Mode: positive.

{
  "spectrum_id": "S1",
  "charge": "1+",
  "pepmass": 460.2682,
  "msms": [[57.0696, 18, "C4H9+"], [61.0289, 26, "C2H5O2+"], [81.0354, 9], [83.0496, 10, "C5H7O+"], [91.0393, 10, "C3H7O3+"], [95.0846, 37, "C7H11+"], [105.0695, 34, "C8H9+"], [107.0852, 37, "C8H11+"], [119.0845, 100, "C9H11+"], [135.0814, 14], [136.0850, 12], [157.0993, 16], [224.1244, 4], [281.0504, 18]]
}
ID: Ion formula C26H38NO6+; adduct and structure open. Class: Prenol lipids. Confidence 0.98. Elutes at 23.5 min.
Ranked candidates: Cinobufagin, CC(=O)OC1C(c2ccc(=O)oc2)C2(C)CCC3C(CCC4CC(O)CCC43C)C23OC13 as [M+NH4]+, p=30% | Militarinone A, CCC(C)CC(C)C=C(C)C=CC=CC(=O)c1c(O)c(C2(O)CCC(O)CC2)cn(O)c1=O as [M+H]+, p=5% | something else, p=65%

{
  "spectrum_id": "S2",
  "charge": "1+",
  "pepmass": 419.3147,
  "msms": [[57.0703, 70, "C4H9+"], [71.0854, 43, "C5H11+"], [72.0890, 19], [85.1008, 18, "C6H13+"], [93.0330, 5, "C6H5O+"], [149.0232, 100, "C8H5O3+"], [150.0245, 4], [262.0783, 4], [303.1877, 4]]
}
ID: [M+H]+ of Diisononyl phthalate (C26H42O4); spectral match. CC(C)CCCCCCOC(=O)c1ccccc1C(=O)OCCCCCCC(C)C The isomer Maxacalcitol (C=C1C(=CC=C2CCCC3(C)C2CCC3C(C)OCCC(C)(C)O)CC(O)CC1O) fits about as well. Belongs to Benzenoids / Benzene and substituted derivatives. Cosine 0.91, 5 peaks. Elutes at 23.7 min.

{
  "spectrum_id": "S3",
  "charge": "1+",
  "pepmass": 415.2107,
  "msms": [[83.0486, 12, "C5H7O+"], [119.0852, 100, "C9H11+"], [120.0901, 10], [149.0216, 14]]
}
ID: Ion formula C24H31O6+; adduct and structure open. Confidence 0.91. Elutes at 23.5 min.

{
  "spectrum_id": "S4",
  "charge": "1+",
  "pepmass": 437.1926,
  "msms": [[119.0838, 26], [349.1446, 11, "C22H21O4+"], [402.3323, 22], [437.1957, 100, "precursor"]]
}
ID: Ion formula C24H30NaO6+; adduct and structure open. Confidence 0.90. Elutes at 23.5 min.

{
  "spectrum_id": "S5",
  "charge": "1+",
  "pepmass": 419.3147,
  "msms": [[57.0703, 47, "C4H9+"], [58.0753, 8], [65.0392, 11], [71.0857, 45, "C5H11+"], [85.1015, 77, "C6H13+"], [86.1055, 8], [93.0270, 6], [128.1495, 8], [149.0236, 100, "C8H5O3+"], [150.0256, 10], [293.1748, 4, "C17H25O4+"]]
}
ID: [M+H]+, C26H42O4, CC(C)CCCCCCOC(=O)c1ccccc1C(=O)OCCCCCCC(C)C, Diisononyl phthalate [level 2] Could also be Maxacalcitol (C=C1C(=CC=C2CCCC3(C)C2CCC3C(C)OCCC(C)(C)O)CC(O)CC1O). Class: Benzenoids / Benzene and substituted derivatives. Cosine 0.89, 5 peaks. Elutes at 23.6 min.

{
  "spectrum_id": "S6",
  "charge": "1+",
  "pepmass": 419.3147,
  "msms": [[57.0701, 85, "C4H9+"], [65.0377, 10, "C5H5+"], [71.0498, 7], [93.0331, 48, "C6H5O+"], [94.0366, 13], [120.0791, 4], [121.0289, 20, "C7H5O2+"], [122.0300, 11], [149.0232, 100, "C8H5O3+"], [150.0294, 4], [176.0907, 9]]
}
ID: [M+H]+ of C26H42O4. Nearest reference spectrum Diisononyl phthalate, CC(C)CCCCCCOC(=O)c1ccccc1C(=O)OCCCCCCC(C)C; the fit is partial, so an isomer is as likely. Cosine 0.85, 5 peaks. Elutes at 23.6 min.

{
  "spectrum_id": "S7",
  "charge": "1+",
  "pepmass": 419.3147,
  "msms": [[56.0504, 3], [57.0701, 25, "C4H9+"], [65.0390, 15, "C5H5+"], [71.0850, 5, "C5H11+"], [93.0327, 17, "C6H5O+"], [102.0917, 11], [121.0287, 21, "C7H5O2+"], [149.0234, 100, "C8H5O3+"], [185.0387, 12], [219.8623, 5]]
}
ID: [M+H]+, C26H42O4, C(CCCCCOC(=O)c1ccccc1C(=O)OCCCCCCC(C)C)C(C)C, Diisononyl phthalate [level 2] Regioisomers cannot be ruled out by MS2. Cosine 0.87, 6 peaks. Elutes at 23.6 min.

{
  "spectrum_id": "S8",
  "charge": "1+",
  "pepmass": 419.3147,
  "msms": [[57.0700, 34, "C4H9+"], [71.0854, 35, "C5H11+"], [72.0904, 5], [85.1017, 4, "C6H13+"], [121.0282, 4, "C7H5O2+"], [121.1018, 3], [149.0225, 100, "C8H5O3+"], [150.0263, 13]]
}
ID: Neutral formula C26H42O4 ([M+H]+); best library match Diisononyl phthalate, SMILES CC(C)CCCCCCOC(=O)c1ccccc1C(=O)OCCCCCCC(C)C. No standard was run, so an isomer is possible. Compound class: Benzenoids > Benzene and substituted derivatives. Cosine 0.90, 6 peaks. Elutes at 23.5 min.

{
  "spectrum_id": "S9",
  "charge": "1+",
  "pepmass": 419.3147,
  "msms": [[57.0700, 100, "C4H9+"], [65.0392, 5], [71.0858, 55, "C5H11+"], [85.1021, 25, "C6H13+"], [121.0283, 7, "C7H5O2+"], [130.0784, 9], [149.0231, 38, "C8H5O3+"], [150.0256, 10], [262.0829, 6]]
}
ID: Putatively Diisononyl phthalate (C26H42O4, [M+H]+): CC(C)CCCCCCOC(=O)c1ccccc1C(=O)OCCCCCCC(C)C Isomers are not excluded. Belongs to Benzenoids / Benzene and substituted derivatives. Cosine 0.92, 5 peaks. Elutes at 23.7 min.

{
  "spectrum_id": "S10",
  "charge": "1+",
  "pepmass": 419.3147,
  "msms": [[57.0696, 50, "C4H9+"], [71.0854, 35, "C5H11+"], [72.0910, 8], [85.1010, 8, "C6H13+"], [109.0108, 3], [121.0278, 12, "C7H5O2+"], [123.1142, 8], [149.0232, 100, "C8H5O3+"], [209.1313, 7], [302.1842, 7]]
}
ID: C26H42O4, seen as [M+H]+. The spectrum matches Diisononyl phthalate, CC(C)CCCCCCOC(=O)c1ccccc1C(=O)OCCCCCCC(C)C (MSI level 2). No standard was run, so an isomer is possible. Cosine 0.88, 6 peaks. Elutes at 23.6 min.

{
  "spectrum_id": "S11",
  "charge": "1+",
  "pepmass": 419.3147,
  "msms": [[57.0705, 100, "C4H9+"], [65.0376, 8, "C5H5+"], [71.0843, 22], [93.0328, 48, "C6H5O+"], [108.0902, 7], [121.0275, 64, "C7H5O2+"], [149.0222, 95, "C8H5O3+"], [150.0260, 14], [184.0359, 8], [262.0813, 4]]
}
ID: Putatively Diisononyl phthalate (C26H42O4, [M+H]+): CC(C)CCCCCCOC(=O)c1ccccc1C(=O)OCCCCCCC(C)C No standard was run, so an isomer is possible. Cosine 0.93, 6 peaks. Elutes at 23.7 min.

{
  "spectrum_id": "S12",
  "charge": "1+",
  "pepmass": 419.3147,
  "msms": [[57.0700, 36, "C4H9+"], [71.0853, 68, "C5H11+"], [85.0992, 14], [121.0266, 3], [149.0230, 100, "C8H5O3+"], [150.0253, 3], [262.0779, 5], [360.1805, 4]]
}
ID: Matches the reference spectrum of Diisononyl phthalate. Formula C26H42O4, ion [M+H]+, structure CC(C)CCCCCCOC(=O)c1ccccc1C(=O)OCCCCCCC(C)C. Ambiguous: Maxacalcitol (C=C1C(=CC=C2CCCC3(C)C2CCC3C(C)OCCC(C)(C)O)CC(O)CC1O) fits too. Belongs to Benzenoids > Benzene and substituted derivatives. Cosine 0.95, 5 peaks. Elutes at 23.7 min.

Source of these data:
Species: Tolypocladium inflatum
Mass spectrometer: 6545 Q-TOF LC/MS
Preparation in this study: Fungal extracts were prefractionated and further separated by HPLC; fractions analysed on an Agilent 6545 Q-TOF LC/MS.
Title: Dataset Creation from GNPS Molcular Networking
Tags: fungi, peptaibols, peptaibiotics, tolypocladamide
Repository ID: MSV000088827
